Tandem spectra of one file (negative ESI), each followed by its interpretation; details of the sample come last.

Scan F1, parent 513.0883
71.014   330 "C3H3O2-"
85.030   250 "C4H5O2-"
88.988   370
107.014   790
123.009   470
125.024   5859 "C6H5O3-"
135.045   250
139.004   250
151.004   310
168.007   350
169.014   10000 "C7H5O5-"
170.018   300
209.066   410
211.025   870 "C9H7O6-"
267.050   420
271.046   850 "C11H11O8-"
343.067   770 "C14H15O10- (loss of C7H6O5)"
361.078   910 "C14H17O11- (loss of C7H4O4)"
423.049   1060
423.102   240
481.063   410
513.088   3940 "precursor"
Which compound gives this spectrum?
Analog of [3,4,5-trihydroxy-6-(3,4,5-trihydroxybenzoyl)oxyoxan-2-yl]methyl 3,4,5-trihydroxybenzoate (O=C(OCC1OC(OC(=O)c2cc(O)c(O)c(O)c2)C(O)C(O)C1O)c1cc(O)c(O)c(O)c1); mass difference +30.0106, +CH2O. (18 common, 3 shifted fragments) That gives C21H22O15 ([M-H]-). The formula is firmer than the structure. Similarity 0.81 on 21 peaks. Energy setting: 27.5.

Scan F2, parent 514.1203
59.014   630 "C2H3O2-"
61.988   1090
71.014   430 "C3H3O2-"
96.960   320
123.009   930
125.024   1570 "C6H5O3-"
139.004   500
140.011   400
150.032   530
151.004   1090
151.040   330
165.056   710 "C9H9O3-"
168.007   370
169.014   2390 "C7H5O5-"
195.066   340
211.025   370
241.050   340
271.046   410 "C11H11O8-"
271.096   800
451.124   10000
452.127   920
467.171   430
Annotation?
The ion is best explained as C21H24NO14-. Energy setting: 27.5.

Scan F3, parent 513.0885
59.014   690 "C2H3O2-"
85.030   2020 "C4H5O2-"
87.009   880 "C3H3O3-"
107.014   1420
111.009   570 "C5H3O3-"
123.009   850
125.025   7012 "C6H5O3-"
129.020   1770 "C5H5O4-"
153.092   520 "C9H13O2-"
168.006   630
169.014   8140 "C7H5O5-"
191.056   630 "C7H11O6-"
209.067   8311 "C7H13O7-"
211.025   1410 "C9H7O6-"
255.124   690
256.127   540
271.045   970
343.067   1450 "C14H15O10- (loss of C7H6O5)"
361.077   10000 "C14H17O11- (loss of C7H4O4)"
362.080   690
481.062   610 "C20H17O14- (loss of CH4O)"
513.088   4751 "precursor"
Which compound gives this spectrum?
C21H21O15-; most likely C21H22O15 as [M-H]-. No structure assigned. Energy setting: 27.5.

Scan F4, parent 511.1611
59.014   310 "C2H3O2-"
61.988   230
95.014   360 "C5H3O2-"
107.014   880
111.009   580 "C5H3O3-"
123.009   1020
124.017   530 "C6H4O3-•"
125.025   2981 "C6H5O3-"
136.988   340
137.024   560 "C7H5O3-"
139.004   700
139.040   720 "C7H7O3-"
140.012   650 "C6H4O4-•"
151.004   260
161.025   320 "C9H5O3-"
166.999   330
168.006   1080 "C7H4O5-•"
169.014   1550 "C7H5O5-"
181.014   380 "C8H5O5-"
183.030   1510 "C8H7O5-"
496.138   560 "C26H24O10-•"
511.161   10000 "precursor"
Identity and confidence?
C27H27O10-; most likely C27H28O10 as [M-H]-. No structure assigned. Energy setting: 27.5.

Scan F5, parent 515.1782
59.014   10000 "C2H3O2-"
61.988   1650
71.014   1810 "C3H3O2-"
73.029   730 "C3H5O2-"
75.009   380
85.030   1040 "C4H5O2-"
87.009   550 "C3H3O3-"
89.024   990 "C3H5O3-"
95.014   460 "C5H3O2-"
96.960   870
101.024   1030 "C4H5O3-"
113.025   1530 "C5H5O3-"
119.035   610 "C4H7O4-"
125.025   1750 "C6H5O3-"
161.133   580 "C12H17-"
169.014   820 "C7H5O5-"
187.112   1110 "C13H15O-"
205.124   2460 "C13H17O2-"
223.133   610
267.123   1270
309.133   1030
335.938   330
Identity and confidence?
The ion is C23H31O13-. Energy setting: 27.5.

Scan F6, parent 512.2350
59.014   600 "C2H3O2-"
61.988   10000
71.014   290
85.030   190
101.025   140
113.025   140
123.009   100
125.024   390
139.040   110
169.014   360
217.066   280
218.069   360
267.073   180
Which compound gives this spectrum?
The ion is best explained as C21H38NO13-. Energy setting: 27.5.

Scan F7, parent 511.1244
109.030   3379 "C6H5O2-"
111.045   880 "C6H7O2-"
119.050   870 "C8H7O-"
123.009   1170
125.024   3401 "C6H5O3-"
138.032   890
139.040   2891 "C7H7O3-"
167.035   1070 "C8H7O4-"
177.019   4309 "C9H5O4-"
189.019   5918
190.026   930
191.035   820 "C10H7O4-"
216.006   1260
217.014   8931
231.029   1160
301.031   830
305.066   830
357.062   10000 "C18H13O8- (loss of C8H10O3)"
371.077   8862 "C19H15O8- (loss of C7H8O3)"
372.079   960
448.098   1030
511.120   4360 "precursor"
What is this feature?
C26H23O11-; most likely C26H24O11 as [M-H]-. No structure assigned. Energy setting: 27.5.

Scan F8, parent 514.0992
57.034   350
59.014   440 "C2H3O2-"
61.988   10000
71.014   150
85.030   110
105.035   130
113.024   160
119.050   420 "C8H7O-"
125.025   3430 "C6H5O3-"
126.028   190
137.024   350
161.025   1379 "C9H5O3-"
163.040   950 "C9H7O3-"
165.019   130
169.014   340
177.056   140
269.046   200
287.056   1140 "C15H11O6-"
305.066   750 "C15H13O7-"
438.167   190
451.103   410
482.157   460
Identity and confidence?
The ion is best explained as C24H20NO12-. Energy setting: 27.5.

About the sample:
Study organism: Calliandra haematocephala
Acquired on: Q Exactive
Data set: Reference metabolome of Calliandra haematocephala, several tissues, redundant spectra removed
